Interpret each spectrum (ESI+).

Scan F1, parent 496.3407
Small peaks, 0-10%: 185.076; 125.000 [C2H6O4P+]; 478.327; 313.273 [C19H37O3+]; 86.097 [C5H12N+]
Mid-size peaks, 10-40%: 104.107 [C5H14NO+]
Big peaks, 40-100%: 496.340 [precursor]; 184.074 [C5H15NO4P+]
Interpretation: lysophosphatidylcholine; LPC 16:0; C24H50NO7P; [M+H]+. Observed at 5.8 min.

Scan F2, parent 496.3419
Small peaks, 0-10%: 185.078; 86.099; 261.107; 166.133; 457.541; 213.122; 105.072; 177.114; 223.135; 356.099; 125.002; 146.097 [C10H12N+]; 197.102; 235.134 [C14H19O3+]; 258.101
Mid-size peaks, 10-40%: 184.074 [C5H15NO4P+]; 104.107 [C5H14NO+]
Big peaks, 40-100%: 496.338 [precursor]
Interpretation: lysophosphatidylcholine; LPC 16:0; C24H50NO7P; [M+H]+. Observed at 5.7 min.

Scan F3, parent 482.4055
Small peaks, 0-10%: 177.113; 467.384; 85.103; 183.210; 271.263; 315.289; 284.182
Mid-size peaks, 10-40%: 482.406 [precursor]; 133.086; 466.386; 283.176 [C12H27O7+]; 89.060
Big peaks, 40-100%: 465.378 [C25H53O7+]
Interpretation: Likely formula C25H52O7 ([M+NH4]+, ion C25H56NO7+). Class: Organooxygen compounds. Observed at 6.7 min.
Possible structures for C25H52O7 [M+NH4]+ (probability): 33% CCCCCCCCCCCCCOCCOCCOCCOCCOCCOCCO; 15% CC(C)CCCCCCCCCCOCCOCCOCCOCCOCCOCCO; 52% other

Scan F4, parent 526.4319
Small peaks, 0-10%: 85.102 [C6H13+]; 177.112; 511.411; 315.287; 221.139; 271.265 [C17H35O2+]; 113.134; 183.206; 99.116; 239.151; 465.382; 87.043
Mid-size peaks, 10-40%: 133.086; 89.060; 510.407; 327.203 [C14H31O8+]
Big peaks, 40-100%: 509.405 [C27H57O8+]; 526.431 [precursor]
Interpretation: Likely formula C27H56O8 ([M+NH4]+, ion C27H60NO8+). Class: Organooxygen compounds. Observed at 6.7 min.
Possible structures for C27H56O8 [M+NH4]+ (probability): 23% CCCCCCCCCCCCCOCCOCCOCCOCCOCCOCCOCCO; 16% CC(C)CCCCCCCCCCOCCOCCOCCOCCOCCOCCOCCO; 61% other

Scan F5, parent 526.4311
Small peaks, 0-10%: 271.262 [C17H35O2+]; 221.136; 85.101 [C6H13+]; 183.212 [C13H27+]; 134.089; 315.290; 99.117 [C7H15+]; 127.148
Mid-size peaks, 10-40%: 133.087; 89.060; 510.410; 327.203 [C14H31O8+]; 177.111
Big peaks, 40-100%: 509.405 [C27H57O8+]; 526.432 [precursor]
Interpretation: Likely formula C27H56O8 ([M+NH4]+, ion C27H60NO8+). Class: Organooxygen compounds. Observed at 6.7 min.
Possible structures for C27H56O8 [M+NH4]+ (probability): 23% CCCCCCCCCCCCCOCCOCCOCCOCCOCCOCCOCCO; 16% CC(C)CCCCCCCCCCOCCOCCOCCOCCOCCOCCOCCO; 61% other

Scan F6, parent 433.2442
Small peaks, 0-10%: 416.231; 97.101 [C7H13+]; 228.131; 247.146; 153.091 [C9H13O2+]; 398.229
Mid-size peaks, 10-40%: 415.233 [C21H35O8+]; 189.114; 125.096 [C8H13O+]; 397.221 [C21H33O7+]; 246.142; 171.102 [C9H15O3+]
Big peaks, 40-100%: 245.139 [C12H21O5+]; 227.128 [C12H19O4+]
Interpretation: Best ion formula, uncertain: C21H37O9+. Observed at 4.1 min.

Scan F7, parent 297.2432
Small peaks, 0-10%: 209.154 [C13H21O2+]; 251.240; 135.115; 297.242 [precursor]; 121.100; 261.220 [C18H29O+]; 137.133 [C10H17+]; 79.054 [C6H7+]
Mid-size peaks, 10-40%: 280.237; 123.118 [C9H15+]; 81.070 [C6H9+]; 155.142 [C10H19O+]; 95.086 [C7H11+]; 127.113 [C8H15O+]; 109.100 [C8H13+]; 170.126
Big peaks, 40-100%: 279.232 [C18H31O2+]; 169.122 [C10H17O2+]
Interpretation: Ion formula C18H33O3+; adduct and structure open. Observed at 6.2 min.

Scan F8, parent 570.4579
Small peaks, 0-10%: 177.113 [C8H17O4+]; 371.229 [C16H35O9+]; 85.100; 221.140; 315.288; 271.266; 555.442; 183.211 [C13H27+]; 283.178; 327.203; 270.317; 90.063; 127.146
Mid-size peaks, 10-40%: 133.086 [C6H13O3+]; 89.060 [C4H9O2+]; 554.436
Big peaks, 40-100%: 570.458 [precursor]; 553.432 [C29H61O9+]
Interpretation: Likely formula C29H60O9 ([M+NH4]+, ion C29H64NO9+). Class: Organooxygen compounds. Observed at 6.7 min.
Possible structures for C29H60O9 [M+NH4]+ (probability): 33% CCCCCCCCCCCCCOCCOCCOCCOCCOCCOCCOCCOCCO; 7% CC(C)CCCCCCCCCCOCCOCCOCCOCCOCCOCCOCCOCCO; 60% other

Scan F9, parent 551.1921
Small peaks, 0-10%: 150.062; 341.101 [C19H17O6+]; 105.033 [C7H5O+]; 194.090; 385.129
Mid-size peaks, 10-40%: 193.086 [C11H13O3+]
Big peaks, 40-100%: 149.060 [C9H9O2+]
Interpretation: Likely formula C30H30O10 ([M+H]+, ion C30H31O10+). Class: Benzene and substituted derivatives. Observed at 5.9 min.
Possible structures for C30H30O10 [M+H]+ (probability): 22% O=C(OCCOCCOC(=O)c1ccccc1C(=O)OCCOCCOC(=O)c1ccccc1)c1ccccc1 (in silico); 78% other

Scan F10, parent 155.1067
Small peaks, 0-10%: 93.067; 81.069 [C6H9+]; 99.080 [C6H11O+]; 142.059; 108.961; 85.944; 79.058; 134.060; 81.035; 101.050
Mid-size peaks, 10-40%: 85.029 [C4H5O2+]; 137.096 [C9H13O+]; 109.100; 119.084; 135.082; 127.113
Big peaks, 40-100%: 155.106 [precursor]; 95.085 [C7H11+]
Interpretation: Ion formula C9H15O2+; adduct and structure open. Observed at 3.6 min.
Possible structures for C9H14O2 [M+H]+ (probability): 25% Octahydrocoumarin, trans-(-)-, O=C1CCC2CCCCC2O1; 9% CC1CCC2CCC(=O)OC12; 7% 5-methyl-1-oxaspiro[3.5]nonan-2-one, CC1CCCCC12CC(=O)O2; 59% other

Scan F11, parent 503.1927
Small peaks, 0-10%: 293.101 [C15H17O6+]; 337.125; 105.035
Mid-size peaks, 10-40%: 193.086 [C11H13O3+]; 150.064
Big peaks, 40-100%: 149.060 [C9H9O2+]
Interpretation: Likely formula C26H30O10 ([M+H]+, ion C26H31O10+). Class: Benzene and substituted derivatives. Observed at 5.4 min.
Possible structures for C26H30O10 [M+H]+ (probability): 22% O=C(CCC(=O)OCCOCCOC(=O)c1ccccc1)OCCOCCOC(=O)c1ccccc1 (in silico); 78% other

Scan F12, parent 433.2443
Small peaks, 0-10%: 97.101 [C7H13+]; 398.225; 153.092 [C9H13O2+]; 246.144; 83.087
Mid-size peaks, 10-40%: 189.114; 125.096 [C8H13O+]; 397.220; 416.235; 171.103; 228.131
Big peaks, 40-100%: 227.128 [C12H19O4+]; 415.233 [C21H35O8+]; 245.138 [C12H21O5+]
Interpretation: Best ion formula, uncertain: C21H37O9+. Observed at 4.2 min.

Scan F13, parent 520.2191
Small peaks, 0-10%: 294.108; 105.034 [C7H5O+]; 337.130 [C17H21O7+]; 360.274; 520.222 [precursor]
Mid-size peaks, 10-40%: 293.099; 193.086 [C11H13O3+]; 150.063
Big peaks, 40-100%: 149.060 [C9H9O2+]
Interpretation: Likely formula C26H30O10 ([M+NH4]+, ion C26H34NO10+). Class: Benzene and substituted derivatives. Observed at 5.4 min.
Possible structures for C26H30O10 [M+NH4]+ (probability): 23% O=C(CCC(=O)OCCOCCOC(=O)c1ccccc1)OCCOCCOC(=O)c1ccccc1 (in silico); 77% other

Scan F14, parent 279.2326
Small peaks, 0-10%: 81.070 [C6H9+]; 121.100 [C9H13+]; 219.208; 109.101 [C8H13+]; 183.133; 105.070 [C8H9+]; 135.080 [C9H11O+]
Mid-size peaks, 10-40%: 251.236 [C17H31O+]; 95.085 [C7H11+]; 135.117 [C10H15+]; 233.225; 123.118 [C9H15+]; 83.086 [C6H11+]; 261.222 [C18H29O+]; 93.070 [C7H9+]; 107.085 [C8H11+]
Big peaks, 40-100%: 279.231 [precursor]; 153.128 [C10H17O+]
Interpretation: Ion formula C18H31O2+; adduct and structure open. Observed at 6.3 min.

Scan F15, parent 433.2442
Small peaks, 0-10%: 246.142; 97.101 [C7H13+]; 398.225; 153.090; 190.116
Mid-size peaks, 10-40%: 397.221 [C21H33O7+]; 125.097 [C8H13O+]; 189.113 [C9H17O4+]; 228.133; 416.238; 171.102 [C9H15O3+]
Big peaks, 40-100%: 227.128 [C12H19O4+]; 415.232 [C21H35O8+]; 245.138 [C12H21O5+]
Interpretation: Best ion formula, uncertain: C21H37O9+. Observed at 4.2 min.

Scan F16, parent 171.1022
Small peaks, 0-10%: 93.069; 85.067; 153.090 [C9H13O2+]; 97.103; 83.048; 81.068; 115.039 [C5H7O3+]; 97.026; 119.035; 99.011
Mid-size peaks, 10-40%: 107.085 [C8H11+]; 101.023 [C4H5O3+]; 111.043 [C6H7O2+]; 99.044 [C5H7O2+]; 125.097 [C8H13O+]; 135.082; 79.055 [C6H7+]
Big peaks, 40-100%: 171.102 [precursor]
Interpretation: Likely formula C9H14O3 ([M+H]+, ion C9H15O3+). Observed at 3.9 min.

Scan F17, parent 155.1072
Small peaks, 0-10%: 110.105; 95.049 [C6H7O+]; 81.072; 95.086; 138.102
Mid-size peaks, 10-40%: 155.106 [precursor]; 137.096 [C9H13O+]
Big peaks, 40-100%: 109.101 [C8H13+]
Interpretation: Likely formula C9H14O2 ([M+H]+, ion C9H15O2+). Observed at 4.2 min.
Possible structures for C9H14O2 [M+H]+ (probability): 43% 2-nonen-4-olide, CCCCCC1C=CC(=O)O1; 5% 2-butan-2-yl-2,3-dihydropyran-6-one, CCC(C)C1CC=CC(=O)O1; 3% 2-butyl-3-methyl-2H-furan-5-one, CCCCC1OC(=O)C=C1C; 49% other

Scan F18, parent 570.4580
Small peaks, 0-10%: 371.226 [C16H35O9+]; 177.112 [C8H17O4+]; 271.265 [C17H35O2+]; 85.102; 315.287; 183.211 [C13H27+]; 372.225 [C15H34NO9+]; 221.140; 509.396; 127.149 [C9H19+]; 555.439; 99.116 [C7H15+]; 117.092
Mid-size peaks, 10-40%: 133.086 [C6H13O3+]; 89.059 [C4H9O2+]; 554.435
Big peaks, 40-100%: 570.457 [precursor]; 553.431 [C29H61O9+]
Interpretation: Likely formula C29H60O9 ([M+NH4]+, ion C29H64NO9+). Class: Organooxygen compounds. Observed at 6.6 min.
Possible structures for C29H60O9 [M+NH4]+ (probability): 33% CCCCCCCCCCCCCOCCOCCOCCOCCOCCOCCOCCOCCO; 7% CC(C)CCCCCCCCCCOCCOCCOCCOCCOCCOCCOCCOCCO; 60% other

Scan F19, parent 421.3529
Small peaks, 0-10%: 293.111; 240.154; 181.993
Mid-size peaks, 10-40%: 177.111; 199.001; 85.102 [C6H13+]; 162.979; 367.188; 152.995; 134.986; 237.052; 99.116; 183.209
Big peaks, 40-100%: 239.149 [C10H23O6+]; 421.353 [precursor]; 89.060; 180.990; 133.086
Interpretation: Likely formula C23H48O6 ([M+H]+, ion C23H49O6+). Class: Organooxygen compounds. Observed at 6.7 min.
Possible structures for C23H48O6 [M+H]+ (probability): 26% 2-[2-[2-[2-(2-tridecoxyethoxy)ethoxy]ethoxy]ethoxy]ethanol, CCCCCCCCCCCCCOCCOCCOCCOCCOCCO; 74% other

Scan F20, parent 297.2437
Small peaks, 0-10%: 252.241; 95.086 [C7H11+]; 109.100 [C8H13+]; 141.128 [C9H17O+]; 169.122 [C10H17O2+]; 280.235; 81.070; 261.220; 297.243 [precursor]; 127.111; 135.117
Mid-size peaks, 10-40%: 279.232 [C18H31O2+]; 169.158 [C11H21O+]; 184.142
Big peaks, 40-100%: 183.138 [C11H19O2+]; 251.238 [C17H31O+]
Interpretation: Ion formula C18H33O3+; adduct and structure open. Observed at 6.3 min.

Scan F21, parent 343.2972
Small peaks, 0-10%: 123.119; 169.076; 309.208; 135.086; 293.124; 183.179; 200.075; 230.932; 155.063; 97.099; 181.088; 189.115
Mid-size peaks, 10-40%: 105.034 [C7H5O+]; 164.079; 241.239; 343.292 [precursor]
Big peaks, 40-100%: 163.075 [C10H11O2+]; 240.231 [C15H30NO+]
Interpretation: Ion formula C19H39N2O3+; adduct and structure open. Class: Carboxylic acids and derivatives. Observed at 4.5 min.

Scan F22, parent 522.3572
Small peaks, 0-10%: 86.095; 105.111; 258.111 [C8H21NO6P+]; 504.336; 125.003; 519.306; 339.286; 348.108; 149.057; 485.327; 185.078; 505.359
Mid-size peaks, 10-40%: 104.108 [C5H14NO+]
Big peaks, 40-100%: 522.355 [precursor]; 184.074 [C5H15NO4P+]
Interpretation: [M+H]+ of LPC 18:1, C26H52NO7P (rule-based lipid annotation). Observed at 5.9 min.

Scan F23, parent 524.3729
Small peaks, 0-10%: 521.314; 509.407; 125.000 [C2H6O4P+]; 185.075; 507.378; 85.100; 506.348; 425.213; 341.310; 177.119; 87.043; 522.382; 327.199
Mid-size peaks, 10-40%: 104.107 [C5H14NO+]; 89.062; 133.087
Big peaks, 40-100%: 524.372 [precursor]; 184.075
Interpretation: Level 3: LPC 18:0 | C26H54NO7P | [M+H]+. Branching and the place of the chain on the backbone are not determined. Observed at 6.4 min.

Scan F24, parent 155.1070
Small peaks, 0-10%: 110.106; 81.034 [C5H5O+]; 95.049 [C6H7O+]
Mid-size peaks, 10-40%: 155.107 [precursor]; 137.096 [C9H13O+]
Big peaks, 40-100%: 109.101 [C8H13+]
Interpretation: Likely formula C9H14O2 ([M+H]+, ion C9H15O2+). Observed at 4.2 min.
Possible structures for C9H14O2 [M+H]+ (probability): 43% 2-nonen-4-olide, CCCCCC1C=CC(=O)O1; 5% 2-butan-2-yl-2,3-dihydropyran-6-one, CCC(C)C1CC=CC(=O)O1; 3% 2-butyl-3-methyl-2H-furan-5-one, CCCCC1OC(=O)C=C1C; 49% other

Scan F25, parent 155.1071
Small peaks, 0-10%: 83.049 [C5H7O+]; 79.054 [C6H7+]; 113.059 [C6H9O2+]; 97.066; 91.054 [C7H7+]; 99.081 [C6H11O+]; 97.991; 111.082; 110.104; 81.031
Mid-size peaks, 10-40%: 85.028 [C4H5O2+]; 137.096 [C9H13O+]; 93.069 [C7H9+]; 119.087; 127.114
Big peaks, 40-100%: 155.107 [precursor]; 95.085 [C7H11+]; 109.101 [C8H13+]
Interpretation: Likely formula C9H14O2 ([M+H]+, ion C9H15O2+). Observed at 3.6 min.
Possible structures for C9H14O2 [M+H]+ (probability): 14% 5-pent-1-enyloxolan-2-one, CCCC=CC1CCC(=O)O1; 4% 5-(3-methylbut-1-enyl)oxolan-2-one, CC(C)C=CC1CCC(=O)O1; 82% other

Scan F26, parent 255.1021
Small peaks, 0-10%: 85.068; 181.061; 237.090 [C16H13O2+]; 184.087; 77.037; 157.102 [C12H13+]; 162.042; 183.136; 164.060
Mid-size peaks, 10-40%: 105.033 [C7H5O+]; 255.099 [precursor]; 167.081; 209.094; 233.136; 202.013; 169.088
Big peaks, 40-100%: 163.076 [C10H11O2+]; 213.090 [C14H13O2+]
Interpretation: Ion formula C16H15O3+; adduct and structure open. Observed at 3.8 min.
Possible structures for C16H14O3 [M+H]+ (probability): 10% Ketoprofen, CC(C(=O)O)c1cccc(C(=O)c2ccccc2)c1; 8% 5,6,7-trimethyl-3-(3-oxobut-1-ynyl)chromen-4-one, CC(=O)C#Cc1coc2cc(C)c(C)c(C)c2c1=O; 6% 3-(2-hydroxy-3-methoxyphenyl)-1-phenylprop-2-en-1-one, COc1cccc(C=CC(=O)c2ccccc2)c1O; 76% other

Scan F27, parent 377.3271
Small peaks, 0-10%: 99.117 [C7H15+]; 151.097 [C6H15O4+]; 196.125; 127.148 [C9H19+]; 113.135; 107.068; 90.065; 227.233; 111.112; 315.298
Mid-size peaks, 10-40%: 89.059; 177.113; 85.101 [C6H13+]; 183.210 [C13H27+]
Big peaks, 40-100%: 195.123 [C8H19O5+]; 377.327 [precursor]; 133.086
Interpretation: Likely formula C21H44O5 ([M+H]+, ion C21H45O5+). Class: Organooxygen compounds. Observed at 6.7 min.
Possible structures for C21H44O5 [M+H]+ (probability): 43% 2-[2-[2-(2-tridecoxyethoxy)ethoxy]ethoxy]ethanol, CCCCCCCCCCCCCOCCOCCOCCOCCO; 5% 2-[2-[2-[2-(11-methyldodecoxy)ethoxy]ethoxy]ethoxy]ethanol, CC(C)CCCCCCCCCCOCCOCCOCCOCCO; 52% other

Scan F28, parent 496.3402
Small peaks, 0-10%: 185.077; 125.001; 478.331 [C24H49NO6P+]; 86.097; 258.111
Mid-size peaks, 10-40%: 104.107 [C5H14NO+]
Big peaks, 40-100%: 496.340 [precursor]; 184.074 [C5H15NO4P+]
Interpretation: lysophosphatidylcholine; LPC 16:0; C24H50NO7P; [M+H]+. Observed at 5.7 min.

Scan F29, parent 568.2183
Small peaks, 0-10%: 150.064; 233.081 [C13H13O4+]; 227.174; 105.036; 342.106; 453.347; 295.073; 199.182
Mid-size peaks, 10-40%: 341.102 [C19H17O6+]; 193.086 [C11H13O3+]
Big peaks, 40-100%: 149.060 [C9H9O2+]
Interpretation: Likely formula C30H30O10 ([M+NH4]+, ion C30H34NO10+). Class: Benzene and substituted derivatives. Observed at 5.9 min.
Possible structures for C30H30O10 [M+NH4]+ (probability): 15% O=C(OCCOCCOC(=O)c1ccccc1C(=O)OCCOCCOC(=O)c1ccccc1)c1ccccc1 (in silico); 6% O=C(OCCOCCOC(=O)c1ccc(C(=O)OCCOCCOC(=O)c2ccccc2)cc1)c1ccccc1 (in silico); 79% other

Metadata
Source: Homo sapiens
MS platform: maXis
Material: feces
Dataset: Danone fermentation study
